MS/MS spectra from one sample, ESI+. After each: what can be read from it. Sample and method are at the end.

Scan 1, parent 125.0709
53.0386	6	C4H5+ (loss of C2H4N2O)
56.0494	11	C3H6N+ (loss of C3H3NO)
69.0446	12	C3H5N2+ (loss of C3H4O)
70.0651	5	C4H8N+ (loss of C2HNO)
80.0494	14	C5H6N+ (loss of CH3NO)
81.0465	10
82.0498	11
82.0525	6
83.0603	17	C4H7N2+ (loss of C2H2O)
84.0446	6	C4H6NO+ (loss of C2H3N)
97.0414	10
97.0760	9	C5H9N2+ (loss of CO)
98.9841	10
107.0604	27	C6H7N2+ (loss of H2O)
108.0443	5	C6H6NO+ (loss of NH3)
109.0761	11
110.0839	14
125.0710	100	C6H9N2O+ precursor
Interpretation: Composition C6H9N2O+; not identified further. Estimated probability 0.94. Retention 566 s. Collision energy 35.
Candidates for C6H8N2O [M+H]+, with the chance of each: 0.39 Cn1cnc(CC=O)c1; 0.13 2,4-diaminophenol, Nc1ccc(O)c(N)c1; 0.06 7-methyl-1,4-dihydro-1,4-diazepin-5-one, CC1=CC(=O)NC=CN1; 0.42 not listed

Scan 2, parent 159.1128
56.0495	2
70.0651	9	C4H8N+ (loss of C3H7NO2)
72.0444	3
73.0284	2
84.0683	2
84.0809	3
87.0917	2
88.0758	17	C4H10NO+ (loss of C3H5NO)
98.0601	4
100.0759	1
113.1074	4	C6H13N2+ (loss of CH2O2)
116.0709	1
129.0703	2
129.1027	2
131.0857	2
131.1181	100	C6H15N2O+ (loss of CO)
144.0936	2
159.1132	22	C7H15N2O2+ precursor
Interpretation: Composition C7H15N2O2+; not identified further. Likely class: Diazinanes. Estimated probability 1.00. Retention 788 s. Collision energy 35.

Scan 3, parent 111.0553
56.0494	6	C3H6N+ (loss of C2HNO)
58.0526	4
67.0092	2
68.0495	5	C4H6N+ (loss of HNCO)
69.0446	14	C3H5N2+ (loss of C2H2O)
70.0651	10
82.0525	12
83.0603	22	C4H7N2+ (loss of CO)
93.0447	12	C5H5N2+ (loss of H2O)
94.0287	5	C5H4NO+ (loss of NH3)
96.0682	4
98.9808	2
111.0552	100	C5H7N2O+ precursor
Interpretation: Likely formula C5H6N2O ([M+H]+, ion C5H7N2O+). Estimated probability 0.95. Retention 573 s. Collision energy 35.
Candidates for C5H6N2O [M+H]+, with the chance of each: 0.06 1-(1H-imidazol-5-yl)ethanone, CC(=O)c1cnc[nH]1; 0.04 4-methylpyrimidin-2-ol, Cc1ccnc(=O)[nH]1; 0.03 4-amino-1H-pyridin-2-one, Nc1cc[nH]c(=O)c1; 0.03 1,2-diazabicyclo[3.2.0]hept-3-en-6-one, O=C1CN2NC=CC12; 0.84 not listed

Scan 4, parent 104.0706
58.0651	100	C3H8N+ (loss of CH2O2)
62.0600	6	C2H8NO+ (loss of C2H2O)
63.8886	1
86.0602	3
87.0441	6	C4H7O2+ (loss of NH3)
104.0707	18	C4H10NO2+ precursor
Interpretation: Likely formula C4H9NO2 ([M+H]+, ion C4H10NO2+). Estimated probability 0.71. Retention 671 s. Collision energy 35.
Candidates for C4H9NO2 [M+H]+, with the chance of each: 0.18 3-amino-1-hydroxybutan-2-one, CC(N)C(=O)CO; 0.09 2-hydroxybutanamide, CCC(O)C(N)=O; 0.08 N-Ethylglycine, CCNCC(=O)O; 0.04 2-hydroxy-2-methylpropanamide, CC(C)(O)C(N)=O; 0.61 not listed

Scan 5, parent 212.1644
55.0544	25	C4H7+
69.0699	37	C5H9+
81.0701	25	C6H9+
83.0858	58	C6H11+
89.0599	21
91.0545	36	C7H7+
93.0701	46	C7H9+
107.0856	36	C8H11+
108.0811	45	C7H10N+
111.0806	26	C7H11O+
120.0805	21
133.0861	26
149.1331	43	C11H17+ (loss of CH5NO2)
166.1595	75	C11H20N+ (loss of CH2O2)
184.1702	31	C11H22NO+ (loss of CO)
194.1545	42	C12H20NO+ (loss of H2O)
195.1238	42
212.1653	100	C12H22NO2+ precursor
Interpretation: Composition C12H22NO2+; not identified further. Estimated probability 0.91. Retention 894 s. Collision energy 35.

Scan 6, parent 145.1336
56.0494	7	C3H6N+ (loss of C4H11NO)
58.0651	18	C3H8N+ (loss of C4H9NO)
62.9290	6
70.0650	18	C4H8N+ (loss of C3H9NO)
72.0443	3	C3H6NO+ (loss of C4H11N)
74.0600	6	C3H8NO+ (loss of C4H9N)
84.0807	4	C5H10N+ (loss of C2H7NO)
86.0600	5	C4H8NO+ (loss of C3H9N)
88.0756	29	C4H10NO+ (loss of C3H7N)
98.0838	3
99.0916	18	C5H11N2+ (loss of C2H6O)
100.0756	10	C5H10NO+ (loss of C2H7N)
101.1073	2	C5H13N2+ (loss of C2H4O)
117.1022	21	C5H13N2O+ (loss of C2H4)
121.9661	8
127.0866	19
143.1180	10
145.1337	100	C7H17N2O+ precursor
Interpretation: Likely formula C7H16N2O ([M+H]+, ion C7H17N2O+). Estimated probability 0.99. Retention 677 s. Collision energy 35.
Candidates for C7H16N2O [M+H]+, with the chance of each: 0.50 2-(4-methylpiperazin-1-yl)ethanol, CN1CCN(CCO)CC1; 0.09 2-(1,4-diazepan-1-yl)ethanol, OCCN1CCCNCC1; 0.41 not listed

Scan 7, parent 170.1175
55.0542	12	C4H7+
67.0542	8	C5H7+
72.0444	13	C3H6NO+ (loss of C6H10O)
82.0651	8	C5H8N+ (loss of C4H8O2)
83.0855	6	C6H11+ (loss of C3H5NO2)
93.0699	18	C7H9+ (loss of C2H7NO2)
94.0652	8	C6H8N+ (loss of C3H8O2)
95.0492	12	C6H7O+ (loss of C3H9NO)
108.0808	7	C7H10N+ (loss of C2H6O2)
110.0965	18	C7H12N+ (loss of C2H4O2)
111.0805	30	C7H11O+ (loss of C2H5NO)
112.0757	12	C6H10NO+ (loss of C3H6O)
113.0596	7	C6H9O2+ (loss of C3H7N)
125.0963	14	C8H13O+ (loss of CH3NO)
134.0965	13	C9H12N+ (loss of 2 H2O)
152.1073	24	C9H14NO+ (loss of H2O)
153.0912	23	C9H13O2+ (loss of NH3)
170.1178	100	C9H16NO2+ precursor
Interpretation: Composition C9H16NO2+; not identified further. Estimated probability 1.00. Retention 889 s. Collision energy 35.

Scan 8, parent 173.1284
56.0495	3	C3H6N+
70.0650	13	C4H8N+
84.0682	2
84.0807	5	C5H10N+ (loss of C3H7NO2)
86.0599	4	C4H8NO+ (loss of C4H9NO)
87.0440	50	C4H7O2+ (loss of C4H10N2)
87.0916	2
88.0756	14	C4H10NO+ (loss of C4H7NO)
112.0757	28	C6H10NO+ (loss of C2H7NO)
113.0709	2
113.1073	24	C6H13N2+ (loss of C2H4O2)
127.0865	6	C6H11N2O+ (loss of C2H6O)
129.1027	2
130.0863	45	C6H12NO2+ (loss of C2H5N)
131.1179	52	C6H15N2O+ (loss of C2H2O)
145.1337	5	C7H17N2O+ (loss of CO)
155.0817	4
173.1286	100	C8H17N2O2+ precursor
Interpretation: Composition C8H17N2O2+; not identified further. Estimated probability 1.00. Retention 589 s. Collision energy 35.

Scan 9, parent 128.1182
55.0543	3
56.0494	6	C3H6N+ (loss of C3H8N2)
58.0651	3
59.0605	4
68.0497	2
70.0651	50	C4H8N+ (loss of C2H6N2)
72.0808	3
82.0651	6	C5H8N+ (loss of CH6N2)
83.0603	5	C4H7N2+ (loss of C2H7N)
84.0446	2
85.0760	12	C4H9N2+ (loss of C2H5N)
86.0601	7
100.0758	8
110.0601	2
110.0714	2
111.0551	2
111.0917	100	C6H11N2+ (loss of NH3)
128.1183	13	C6H14N3+ precursor
Interpretation: Likely formula C6H13N3 ([M+H]+, ion C6H14N3+). Estimated probability 0.90. Retention 705 s. Collision energy 35.
Candidates for C6H13N3 [M+H]+, with the chance of each: 0.12 2-(2-methyl-4,5-dihydroimidazol-1-yl)ethanamine, CC1=NCCN1CCN; 0.06 (2-methyl-1,4,5,6-tetrahydropyrimidin-6-yl)methanamine, CC1=NCCC(CN)N1; 0.04 2,6-dimethyl-1,4,5,6-tetrahydropyrimidin-4-amine, CC1=NC(N)CC(C)N1; 0.78 not listed

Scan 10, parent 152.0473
58.0651	54	C3H8N+ (loss of C3H3KO)
59.0729	49
67.0543	1
79.0541	3	C6H7+ (loss of H4KNO)
81.0446	1
82.0650	2
106.0651	8
107.0604	3
107.0730	3
108.0808	2
110.0601	2
124.0757	14
124.0871	2
125.0711	2
134.0601	5
134.0967	2
135.0552	2
152.0475	100	C6H11KNO+ precursor
Interpretation: Composition C6H11KNO+; not identified further. This ion alone may not settle the call. Estimated probability 0.98. Retention 669 s. Collision energy 35.

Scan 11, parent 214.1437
57.0698	44	C4H9+
67.0543	20	C5H7+
71.0855	18	C5H11+
81.0700	16	C6H9+
95.0857	39	C7H11+
97.0650	34	C6H9O+
99.0441	78	C5H7O2+
109.1012	19	C8H13+
115.0754	16	C6H11O2+ (loss of C5H9NO)
122.0967	27	C8H12N+ (loss of C3H8O3)
123.0805	99	C8H11O+ (loss of C3H9NO2)
125.0598	41	C7H9O2+ (loss of C4H11NO)
139.0753	29	C8H11O2+ (loss of C3H9NO)
157.0876	21
158.0965	17
186.0919	81
205.0122	17
214.1441	100	C11H20NO3+ precursor
Interpretation: Composition C11H20NO3+; not identified further. Estimated probability 0.98. Retention 865 s. Collision energy 35.

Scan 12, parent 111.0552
56.0494	5	C3H6N+ (loss of C2HNO)
58.0526	3
68.0494	3	C4H6N+ (loss of HNCO)
69.0446	11	C3H5N2+ (loss of C2H2O)
70.0286	4	C3H4NO+ (loss of C2H3N)
70.0651	7
81.0446	4	C4H5N2+ (loss of CH2O)
82.0525	9
83.0603	22	C4H7N2+ (loss of CO)
93.0446	12	C5H5N2+ (loss of H2O)
94.0286	4	C5H4NO+ (loss of NH3)
111.0552	100	C5H7N2O+ precursor
Interpretation: Likely formula C5H6N2O ([M+H]+, ion C5H7N2O+). Estimated probability 0.97. Retention 606 s. Collision energy 35.
Candidates for C5H6N2O [M+H]+, with the chance of each: 0.06 1-(1H-imidazol-5-yl)ethanone, CC(=O)c1cnc[nH]1; 0.04 4-methylpyrimidin-2-ol, Cc1ccnc(=O)[nH]1; 0.03 4-amino-1H-pyridin-2-one, Nc1cc[nH]c(=O)c1; 0.03 1,2-diazabicyclo[3.2.0]hept-3-en-6-one, O=C1CN2NC=CC12; 0.84 not listed

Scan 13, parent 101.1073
55.0543	2	C4H7+ (loss of CH6N2)
56.0494	8	C3H6N+ (loss of C2H7N)
58.0651	35	C3H8N+ (loss of C2H5N)
59.0604	43	C2H7N2+ (loss of C3H6)
60.0444	9
69.8837	2
70.0651	2	C4H8N+ (loss of CH5N)
72.0444	6
73.0232	2
73.0761	7	C3H9N2+ (loss of C2H4)
84.0445	4
99.0916	8
101.1074	100	C5H13N2+ precursor
Interpretation: Likely formula C5H12N2 ([M+H]+, ion C5H13N2+). Estimated probability 1.00. Retention 600 s. Collision energy 35.
Candidates for C5H12N2 [M+H]+, with the chance of each: 0.35 N-Methylpiperazine, CN1CCNCC1; 0.06 1,4-Diazacycloheptane, C1CNCCNC1; 0.59 not listed

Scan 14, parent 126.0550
53.0386	7	C4H5+ (loss of C2H3NO2)
54.0339	3	C3H4N+ (loss of C3H4O2)
55.0179	2	C3H3O+ (loss of C3H5NO)
55.0543	2	C4H7+ (loss of C2HNO2)
56.0496	3	C3H6N+ (loss of C3H2O2)
57.0447	2
61.0919	2
62.0887	3
70.0651	4	C4H8N+ (loss of C2O2)
71.0127	3	C3H3O2+ (loss of C3H5N)
80.0495	6	C5H6N+ (loss of CH2O2)
81.0335	4	C5H5O+ (loss of CH3NO)
81.0447	4
84.0557	1
98.0602	2	C5H8NO+ (loss of CO)
108.0445	16	C6H6NO+ (loss of H2O)
109.0398	2
126.0552	100	C6H8NO2+ precursor
Interpretation: Likely formula C6H7NO2 ([M+H]+, ion C6H8NO2+). Estimated probability 0.92. Retention 660 s. Collision energy 35.
Candidates for C6H7NO2 [M+H]+, with the chance of each: 0.06 2-methyl-4H-1,4-oxazepin-5-one, CC1=CNC(=O)C=CO1; 0.04 Cc1c[nH]c(=O)cc1O; 0.03 4-hydroxy-3-methyl-1H-pyridin-2-one, Cc1c(O)cc[nH]c1=O; 0.87 not listed

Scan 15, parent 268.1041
80.0000	2
85.9562	1
87.0440	2
90.0525	2
104.9895	2
136.0618	100	C5H6N5+
182.1877	2
268.1044	6	C10H14N5O4+ precursor
Interpretation: Composition C10H14N5O4+; not identified further. Estimated probability 0.96. Retention 847 s. Collision energy 35.
Candidates for C10H13N5O4 [M+H]+, with the chance of each: 0.11 2-(hydroxymethyl)-5-(2-imino-1H-purin-9-yl)oxolane-3,4-diol, N=c1nc2c(c[nH]1)ncn2C1OC(CO)C(O)C1O; 0.08 Adenosine, Nc1ncnc2c1ncn2C1OC(CO)C(O)C1O; 0.05 2-(6-aminopurin-9-yl)-5-methoxyoxolane-3,4-diol, COC1OC(n2cnc3c(N)ncnc32)C(O)C1O; 0.76 not listed

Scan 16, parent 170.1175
55.0543	10	C4H7+
58.0652	9	C3H8N+
93.0698	15	C7H9+ (loss of C2H7NO2)
95.0493	14	C6H7O+ (loss of C3H9NO)
107.0855	8	C8H11+ (loss of CH5NO2)
110.0680	8
110.0965	21	C7H12N+ (loss of C2H4O2)
111.0805	41	C7H11O+ (loss of C2H5NO)
112.0758	14	C6H10NO+ (loss of C3H6O)
113.0599	9	C6H9O2+ (loss of C3H7N)
124.1122	8	C8H14N+ (loss of CH2O2)
125.0962	11	C8H13O+ (loss of CH3NO)
128.1074	8	C7H14NO+ (loss of C2H2O)
134.0965	11	C9H12N+ (loss of 2 H2O)
135.0803	8	C9H11O+ (loss of H2O + NH3)
152.1073	29	C9H14NO+ (loss of H2O)
153.0911	19	C9H13O2+ (loss of NH3)
170.1178	100	C9H16NO2+ precursor
Interpretation: Composition C9H16NO2+; not identified further. Estimated probability 1.00. Retention 866 s. Collision energy 35.

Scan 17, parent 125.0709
53.0386	4	C4H5+ (loss of C2H4N2O)
56.0495	9	C3H6N+ (loss of C3H3NO)
69.0447	10	C3H5N2+ (loss of C3H4O)
80.0496	13	C5H6N+ (loss of CH3NO)
81.0465	12
82.0498	12
83.0604	16	C4H7N2+ (loss of C2H2O)
84.0637	5
95.0604	7	C5H7N2+ (loss of CH2O)
96.0684	4
97.0415	11
97.0760	13	C5H9N2+ (loss of CO)
98.0447	4
107.0604	29	C6H7N2+ (loss of H2O)
108.0444	6	C6H6NO+ (loss of NH3)
109.0762	14
110.0840	7
125.0711	100	C6H9N2O+ precursor
Interpretation: Composition C6H9N2O+; not identified further. Estimated probability 0.96. Retention 610 s. Collision energy 35.
Candidates for C6H8N2O [M+H]+, with the chance of each: 0.39 Cn1cnc(CC=O)c1; 0.09 2,4-diaminophenol, Nc1ccc(O)c(N)c1; 0.52 not listed

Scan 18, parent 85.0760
56.0496	6	C3H6N+ (loss of CH3N)
62.8989	5
68.0495	8	C4H6N+ (loss of NH3)
85.0761	100	C4H9N2+ precursor
Interpretation: Composition C4H9N2+; not identified further. Possibly formed in the source. Estimated probability 0.99. Retention 792 s. Collision energy 35.

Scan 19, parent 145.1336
56.0495	7	C3H6N+ (loss of C4H11NO)
58.0651	18	C3H8N+ (loss of C4H9NO)
62.9290	3
70.0651	19	C4H8N+ (loss of C3H9NO)
72.0443	3	C3H6NO+ (loss of C4H11N)
74.0600	7	C3H8NO+ (loss of C4H9N)
84.0807	4	C5H10N+ (loss of C2H7NO)
86.0601	6	C4H8NO+ (loss of C3H9N)
88.0757	30	C4H10NO+ (loss of C3H7N)
98.0838	4
99.0917	20	C5H11N2+ (loss of C2H6O)
100.0757	10	C5H10NO+ (loss of C2H7N)
103.9556	2
117.1023	25	C5H13N2O+ (loss of C2H4)
121.9663	5
127.0867	20
143.1181	10
145.1337	100	C7H17N2O+ precursor
Interpretation: Likely formula C7H16N2O ([M+H]+, ion C7H17N2O+). Estimated probability 0.99. Retention 567 s. Collision energy 35.
Candidates for C7H16N2O [M+H]+, with the chance of each: 0.50 2-(4-methylpiperazin-1-yl)ethanol, CN1CCN(CCO)CC1; 0.09 2-(1,4-diazepan-1-yl)ethanol, OCCN1CCCNCC1; 0.41 not listed

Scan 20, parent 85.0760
56.0495	12	C3H6N+ (loss of CH3N)
58.0651	7	C3H8N+ (loss of HCN)
68.0495	10	C4H6N+ (loss of NH3)
71.8973	4
81.0998	5
85.0760	100	C4H9N2+ precursor
Interpretation: Composition C4H9N2+; not identified further. Estimated probability 0.99. Retention 706 s. Collision energy 35.

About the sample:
Species: Homo sapiens
Acquired on: Thermo Orbitrap Fusion Lumos Tribrid
Clinical group: leukemia
Method: HILIC positive mode
Material: pre-infusion CD19 CAR-T cells
Sample: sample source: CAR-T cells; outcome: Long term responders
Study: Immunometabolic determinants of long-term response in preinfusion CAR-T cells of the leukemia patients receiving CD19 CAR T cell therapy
